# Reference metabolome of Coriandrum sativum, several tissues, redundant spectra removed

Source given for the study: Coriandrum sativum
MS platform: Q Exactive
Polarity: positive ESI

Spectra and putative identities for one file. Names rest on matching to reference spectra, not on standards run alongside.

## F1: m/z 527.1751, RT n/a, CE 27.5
279.1222	999	C15H19O5+
261.1118	232	C15H17O4+
243.1013	170	C15H15O3+
233.1168	40	C14H17O3+
219.0648	113	C12H11O4+
215.1065	84	C14H15O2+
201.0544	142	C12H9O3+
191.0700	50	C11H11O3+
189.0544	39
173.0596	115	C11H9O2+
145.0647	53	C10H9O+
127.0390	42	C6H7O3+
105.0184	32
85.0289	68	C4H5O2+
69.0342	43	C4H5O+
Call: The ion is C24H31O13+.

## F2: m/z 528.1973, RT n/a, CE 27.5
514.1821	214	C25H28N3O9+ loss of CH2
510.1866	346	C26H28N3O8+ loss of H2O
496.1711	999	C25H26N3O8+ loss of CH4O
482.1919	321	C25H28N3O7+ loss of CH2O2
468.1770	167	C24H26N3O7+ loss of C2H4O2
454.1977	541	C24H28N3O6+ loss of C2H2O3
452.1813	672	C24H26N3O6+ loss of C2H4O3
450.1637	170	C21H26N2O9+•
351.1327	208	C17H21NO7+•
329.1135	153	C17H17N2O5+
329.0763	222	C16H13N2O6+
315.0971	200	C16H15N2O5+
301.0823	227	C15H13N2O5+
287.1023	417	C15H15N2O4+
285.0866	409	C15H13N2O4+
283.0715	318	C15H11N2O4+
273.0868	240	C14H13N2O4+
257.0919	839	C14H13N2O3+
192.1018	269	C11H14NO2+
126.0915	371	C7H12NO+
124.0758	460	C7H10NO+
74.0971	366	C4H12N+
Call: C26H30N3O9+; most likely C26H29N3O9 as [M+H]+. No structure assigned.

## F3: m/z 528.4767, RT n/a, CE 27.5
528.4764	999	precursor
442.4393	18
428.4248	56	C30H54N+
414.4086	188	C29H52N+
288.2679	6
286.2515	8
274.2528	7
272.2371	7
260.1643	14	C16H22NO2+
258.2210	6
246.1489	9	C15H20NO2+
232.1328	14	C14H18NO2+
202.1585	9	C14H20N+
188.1433	7
160.1121	13	C11H14N+
146.0962	82	C10H12N+
133.0886	11
132.0806	45	C9H10N+
118.0652	78	C8H8N+
69.0706	7
Call: Ion formula probably C35H62NO2+.

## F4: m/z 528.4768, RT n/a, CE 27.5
528.4766	999	precursor
442.4391	12
414.4090	242	C29H52N+
286.2528	8
272.2366	9
260.1640	22	C16H22NO2+
258.2215	9
246.1486	15	C15H20NO2+
232.1329	12	C14H18NO2+
202.1587	9
160.1121	21	C11H14N+
146.0963	92	C10H12N+
133.0887	9
132.0807	49	C9H10N+
118.0652	67	C8H8N+
69.0706	14	C5H9+
Call: Ion formula probably C35H62NO2+.

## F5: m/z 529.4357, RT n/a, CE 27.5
529.4352	714	precursor
512.4091	53	C33H54NO3+ loss of NH3
400.3930	999	C28H50N+
146.0962	123	C10H12N+
132.0807	62	C9H10N+
130.0498	268	C5H8NO3+
118.0652	126	C8H8N+
102.0553	42	C4H8NO2+
85.0289	101	C4H5O2+
84.0449	60	C4H6NO+
Call: Ion formula probably C33H57N2O3+.

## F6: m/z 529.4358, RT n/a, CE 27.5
529.4347	695	precursor
512.4095	56	C33H54NO3+ loss of NH3
400.3931	999	C28H50N+
146.0963	123	C10H12N+
132.0807	62	C9H10N+
130.0498	245	C5H8NO3+
118.0653	89	C8H8N+
102.0552	42	C4H8NO2+
85.0289	86	C4H5O2+
84.0449	53	C4H6NO+
Call: Ion formula probably C33H57N2O3+.

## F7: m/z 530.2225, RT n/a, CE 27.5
307.1023	123	C12H19O9+
289.0911	117	C12H17O8+
271.0809	171	C12H15O7+
189.0902	41
187.0592	36
163.0599	537	C6H11O5+
145.0494	640	C6H9O4+
127.0389	999	C6H7O3+
109.0286	196	C6H5O2+
105.0338	198	C7H5O+
103.0393	673	C4H7O3+
99.0444	367	C5H7O2+
97.0287	325	C5H5O2+
85.0289	579	C4H5O2+
81.0340	104	C5H5O+
73.0291	38
71.0498	49	C4H7O+
70.0657	38
69.0342	113	C4H5O+
53.0394	46	C4H5+
Call: C24H36NO12+; most likely C24H32O12 as [M+NH4]+. No structure assigned.

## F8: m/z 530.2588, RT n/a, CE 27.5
333.1693	74	C19H25O5+
187.1326	177	C10H19O3+
169.1222	70	C10H17O2+
151.1114	84	C10H15O+
147.0438	999	C9H7O2+
133.1011	83	C10H13+
119.0491	149	C8H7O+
109.1014	43	C8H13+
105.0701	38
91.0547	76	C7H7+
85.0653	103	C5H9O+
81.0705	35
71.0498	62	C4H7O+
70.0657	43
67.0547	34
Call: C25H40NO11+; most likely C25H36O11 as [M+NH4]+. No structure assigned.

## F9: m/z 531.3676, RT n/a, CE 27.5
513.3569	999	C32H49O5+ loss of H2O
307.2266	736	C19H31O3+
281.1743	371	C16H25O4+
207.1378	237	C13H19O2+
171.1165	209	C13H15+
147.1166	326	C11H15+
133.1011	221	C10H13+
121.1012	319	C9H13+
119.0856	287	C9H11+
109.1015	148	C8H13+
107.0858	264	C8H11+
105.0702	479	C8H9+
95.0859	458	C7H11+
95.0495	251	C6H7O+
93.0703	938	C7H9+
91.0547	680	C7H7+
81.0705	709	C6H9+
79.0548	956	C6H7+
69.0706	183	C5H9+
67.0549	875	C5H7+
57.0342	163	C3H5O+
55.0551	304	C4H7+
Call: The ion is C32H51O6+.

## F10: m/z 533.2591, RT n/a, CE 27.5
533.2590	513	precursor
371.2064	127	C19H31O7+
209.1533	170	C13H21O2+
193.1584	119	C13H21O+
191.1428	973	C13H19O+
165.1273	199	C11H17O+
145.0494	347	C6H9O4+
135.0804	260	C9H11O+
133.1010	69	C10H13+
127.0390	292	C6H7O3+
123.0805	197	C8H11O+
109.0286	115	C6H5O2+
107.0857	61	C8H11+
99.0444	80	C5H7O2+
97.0288	393	C5H5O2+
95.0859	67	C7H11+
95.0496	74	C6H7O+
85.0290	999	C4H5O2+
81.0340	138	C5H5O+
69.0706	114	C5H9+
69.0342	288	C4H5O+
61.0292	92	C2H5O2+
Call: The ion is C25H41O12+.

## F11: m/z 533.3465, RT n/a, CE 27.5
533.3454	302	precursor
515.3361	757	C31H47O6+ loss of H2O
307.2263	999	C19H31O3+
283.1534	451	C15H23O5+
233.1895	249	C16H25O+
227.1274	848	C12H19O4+
163.1116	525	C11H15O+
145.1009	351	C11H13+
135.1167	532	C10H15+
121.1012	352	C9H13+
119.0857	245	C9H11+
117.0700	202	C9H9+
107.0858	471	C8H11+
105.0701	255	C8H9+
95.0859	759	C7H11+
93.0703	836	C7H9+
91.0547	363	C7H7+
81.0704	794	C6H9+
79.0548	781	C6H7+
69.0707	178	C5H9+
67.0549	716	C5H7+
55.0550	223	C4H7+
Call: Ion formula probably C31H49O7+.

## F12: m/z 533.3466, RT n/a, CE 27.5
515.3363	410	C31H47O6+ loss of H2O
335.2575	657	C21H35O3+
261.2210	345	C18H29O+
255.1224	837	C13H19O5+
199.0963	999	C10H15O4+
163.0751	543	C10H11O2+
135.1165	121	C10H15+
135.0803	613	C9H11O+
121.1014	174	C9H13+
117.0700	357	C9H9+
109.1014	147	C8H13+
107.0857	549	C8H11+
107.0494	151	C7H7O+
105.0702	134	C8H9+
99.0444	122	C5H7O2+
95.0859	321	C7H11+
93.0703	469	C7H9+
91.0546	253	C7H7+
81.0704	431	C6H9+
79.0548	489	C6H7+
67.0549	492	C5H7+
55.0550	125	C4H7+
Call: The ion is C31H49O7+.

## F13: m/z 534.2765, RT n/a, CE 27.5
401.2391	100
373.2442	38
346.1966	42	C15H28N3O6+
288.1550	264	C12H22N3O5+
270.1446	353	C12H20N3O4+
247.1286	151	C10H19N2O5+
213.1595	80	C11H21N2O2+
189.0867	79	C7H13N2O4+
185.1648	62	C10H21N2O+
171.0763	205	C7H11N2O3+
161.0919	71	C6H13N2O3+
143.0815	62	C6H11N2O2+
116.0708	165	C5H10NO2+
98.0604	53	C5H8NO+
86.0969	343	C5H12N+
74.0606	33
72.0815	999	C4H10N+
60.0452	122	C2H6NO+
55.0550	71	C4H7+
Call: C22H40N5O10+; most likely C22H39N5O10 as [M+H]+. No structure assigned. Likely class: Carboxylic acids and derivatives.
Chance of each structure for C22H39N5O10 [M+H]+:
  CC(C)CC(NC(=O)C(NC(=O)C(NC(=O)C(N)CO)C(C)O)C(C)C)C(=O)NC(CC(=O)O)C(=O)O (in silico): 11%
  other: 89%

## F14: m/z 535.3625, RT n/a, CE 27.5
535.3591	403	precursor
517.3513	964	C31H49O6+ loss of H2O
499.3412	613	C31H47O5+ loss of 2 H2O
147.1166	256	C11H15+
145.1010	248	C11H13+
133.1010	332	C10H13+
131.0854	376	C10H11+
121.1012	327	C9H13+
119.0856	461	C9H11+
109.1015	404	C8H13+
107.0857	470	C8H11+
105.0702	468	C8H9+
95.0859	771	C7H11+
93.0703	890	C7H9+
91.0546	590	C7H7+
83.0860	311	C6H11+
81.0704	999	C6H9+
81.0340	286	C5H5O+
79.0548	719	C6H7+
69.0705	393	C5H9+
67.0549	884	C5H7+
55.0550	379	C4H7+
Call: Formula only (level 4): ion C31H51O7+; adduct uncertain.

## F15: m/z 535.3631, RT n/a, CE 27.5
535.3599	433	precursor
517.3516	999	C31H49O6+ loss of H2O
499.3418	388	C31H47O5+ loss of 2 H2O
335.2580	314	C21H35O3+
165.0909	238	C10H13O2+
145.1008	234	C11H13+
137.0959	281	C9H13O+
133.1014	297	C10H13+
121.1012	306	C9H13+
119.0857	738	C9H11+
109.1013	440	C8H13+
107.0858	472	C8H11+
105.0702	392	C8H9+
95.0859	932	C7H11+
93.0703	764	C7H9+
91.0546	788	C7H7+
81.0704	996	C6H9+
81.0341	259	C5H5O+
79.0548	571	C6H7+
69.0705	375	C5H9+
67.0549	940	C5H7+
55.0550	268	C4H7+
Call: The ion is C31H51O7+.

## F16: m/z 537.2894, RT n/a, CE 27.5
271.2263	636	C16H31O3+
253.2158	999	C16H29O2+
235.2053	663	C16H27O+
217.1947	420	C16H25+
135.1166	201	C10H15+
133.1010	222	C10H13+
127.0390	475	C6H7O3+
121.1012	311	C9H13+
111.1170	209	C8H15+
109.1014	295	C8H13+
107.0856	206	C8H11+
97.1015	416	C7H13+
95.0859	500	C7H11+
93.0702	257	C7H9+
85.0289	418	C4H5O2+
83.0861	413	C6H11+
81.0704	610	C6H9+
79.0547	193	C6H7+
69.0705	644	C5H9+
69.0342	224	C4H5O+
67.0549	360	C5H7+
55.0550	350	C4H7+
Call: C25H45O12+; most likely C25H44O12 as [M+H]+. No structure assigned.

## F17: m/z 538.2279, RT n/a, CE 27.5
341.1377	114	C20H21O5+
329.1378	54	C19H21O5+
323.1270	121
311.1273	299	C19H19O4+
291.1008	43	C19H15O3+
279.1012	89	C18H15O3+
251.1064	105	C17H15O2+
247.0746	34
219.0803	64	C16H11O+
205.0853	33	C12H13O3+
193.0858	59	C11H13O3+
191.0850	45	C15H11+
187.0753	69	C12H11O2+
175.0752	257	C11H11O2+
161.0595	176	C10H9O2+
149.0595	54	C9H9O2+
137.0595	999	C8H9O2+
133.0647	46	C9H9O+
122.0364	38
105.0701	46
91.0545	38
85.0290	32	C4H5O2+
Call: C26H32O11, seen as [M+NH4]+. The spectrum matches Dehydrodiconiferyl alcohol 4-O-beta-D-glucopyranoside, C1(CO)c2cc(C=CCO)cc(OC)c2OC1c1ccc(OC2OC(CO)C(O)C(O)C2O)c(OC)c1 (MSI level 2). Isomers are not excluded. Class: 2-arylbenzofuran flavonoids.

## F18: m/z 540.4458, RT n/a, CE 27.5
540.4423	326	precursor
523.4200	221	C28H59O8+ loss of NH3
496.4143	218
327.2005	204	C14H31O8+
311.2938	496
285.2785	77	C18H37O2+
284.2943	120	C18H38NO+
283.2626	125	C18H35O2+
256.2631	542	C16H34NO+
177.1119	231
133.0858	533
102.0917	176
97.1016	67	C7H13+
89.0602	999
88.0762	226
85.1017	212	C6H13+
83.0861	77	C6H11+
71.0862	421	C5H11+
70.0658	179
69.0705	73	C5H9+
57.0707	521	C4H9+
55.0550	69	C4H7+
Call: The ion is C28H62NO8+. Likely class: Organooxygen compounds.

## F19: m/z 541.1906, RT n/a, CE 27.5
293.1376	999	C16H21O5+
275.1272	616	C16H19O4+
257.1167	200	C16H17O3+
233.0804	370	C13H13O4+
231.1375	40	C15H19O2+
229.1220	49	C15H17O2+
221.0805	583	C12H13O4+
215.0699	208	C13H11O3+
205.0858	97	C12H13O3+
203.0700	138	C12H11O3+
191.0698	48	C11H11O3+
187.0752	110	C12H11O2+
175.0751	46	C11H11O2+
173.0595	66	C11H9O2+
161.0596	39
159.0802	35
Call: The ion is C25H33O13+.

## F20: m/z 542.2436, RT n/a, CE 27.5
363.1642	117	C16H27O9+
345.1540	812	C16H25O8+
327.1433	480
309.1328	33
201.1119	335	C10H17O4+
183.1013	94	C10H15O3+
165.0909	540	C10H13O2+
155.1064	159	C9H15O2+
137.0960	999	C9H13O+
125.0600	47	C7H9O2+
109.1014	467	C8H13+
109.0286	316	C6H5O2+
99.0445	54	C5H7O2+
95.0860	72	C7H11+
85.0291	45	C4H5O2+
81.0705	92	C6H9+
81.0341	223	C5H5O+
70.0658	59
69.0341	35
67.0549	120	C5H7+
Call: C22H40NO14+; most likely C22H36O14 as [M+NH4]+. No structure assigned.

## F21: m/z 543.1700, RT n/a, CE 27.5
295.1170	999	C15H19O6+
277.1065	245	C15H17O5+
259.0961	255	C15H15O4+
241.0855	92	C15H13O3+
228.0779	40
219.0647	302	C12H11O4+
213.0903	51	C14H13O2+
207.0646	56	C11H11O4+
201.0542	106	C12H9O3+
175.0752	72	C11H11O2+
173.0594	48	C11H9O2+
147.0438	77	C9H7O2+
145.0494	42	C6H9O4+
127.0389	123	C6H7O3+
109.0286	71	C6H5O2+
105.0185	48	C3H5O4+
99.0443	40	C5H7O2+
97.0287	66	C5H5O2+
87.0081	70	C3H3O3+
85.0288	205	C4H5O2+
81.0340	73	C5H5O+
69.0341	86	C4H5O+
Call: Ion formula probably C24H31O14+.

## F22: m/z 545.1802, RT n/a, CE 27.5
527.1694	146	C31H27O8+ loss of H2O
407.1122	33
363.1222	31
361.1064	73	C22H17O5+
231.0648	117	C13H11O4+
216.0415	57
121.0649	999	C8H9O+
103.0546	118	C8H7+
95.0496	50	C6H7O+
93.0703	138	C7H9+
91.0547	105	C7H7+
Call: Precursor ion composition C31H29O9+; no structure assigned.

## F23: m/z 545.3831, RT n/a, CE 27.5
545.3842	999	precursor
527.3724	587	C33H51O5+ loss of H2O
335.2574	198	C21H35O3+
267.1587	222	C15H23O4+
227.1275	168	C12H19O4+
133.1011	173	C10H13+
131.0854	217	C10H11+
119.0857	259	C9H11+
109.1014	219	C8H13+
107.0857	260	C8H11+
105.0701	277	C8H9+
97.1016	171	C7H13+
95.0859	326	C7H11+
95.0496	211	C6H7O+
93.0703	315	C7H9+
91.0546	300	C7H7+
83.0861	184	C6H11+
81.0704	486	C6H9+
81.0340	238	C5H5O+
79.0548	331	C6H7+
67.0549	480	C5H7+
55.0550	297	C4H7+
Call: The ion is C33H53O6+.

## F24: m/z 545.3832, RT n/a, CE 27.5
545.3830	999	precursor
527.3724	217	C33H51O5+ loss of H2O
211.1326	297	C12H19O3+
193.1219	231	C12H17O2+
133.1011	121	C10H13+
131.0854	137	C10H11+
121.1012	183	C9H13+
119.0856	207	C9H11+
109.1015	106	C8H13+
107.0858	193	C8H11+
105.0701	252	C8H9+
95.0859	257	C7H11+
95.0496	171	C6H7O+
93.0703	388	C7H9+
91.0547	331	C7H7+
85.0289	110	C4H5O2+
83.0861	147	C6H11+
81.0704	414	C6H9+
81.0341	285	C5H5O+
79.0548	372	C6H7+
67.0549	431	C5H7+
55.0550	189	C4H7+
Call: The ion is C33H53O6+.

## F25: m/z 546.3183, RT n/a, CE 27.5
503.2764	48	C25H44O8P+ loss of C2H5N
405.2993	999	C25H41O4+
349.2738	52	C22H37O3+
331.2627	129	C22H35O2+
289.2155	52	C19H29O2+
179.1428	198	C12H19O+
175.1479	51	C13H19+
147.1166	48	C11H15+
135.0803	60	C9H11O+
133.1011	71	C10H13+
123.0804	127	C8H11O+
121.1011	52	C9H13+
119.0857	90	C9H11+
109.0650	63	C7H9O+
107.0857	66	C8H11+
105.0701	54	C8H9+
95.0859	84	C7H11+
93.0703	62	C7H9+
81.0704	105	C6H9+
69.0705	58	C5H9+
67.0549	63	C5H7+
55.0551	51	C4H7+
Call: The ion is C27H49NO8P+. Likely class: Glycerophospholipids.
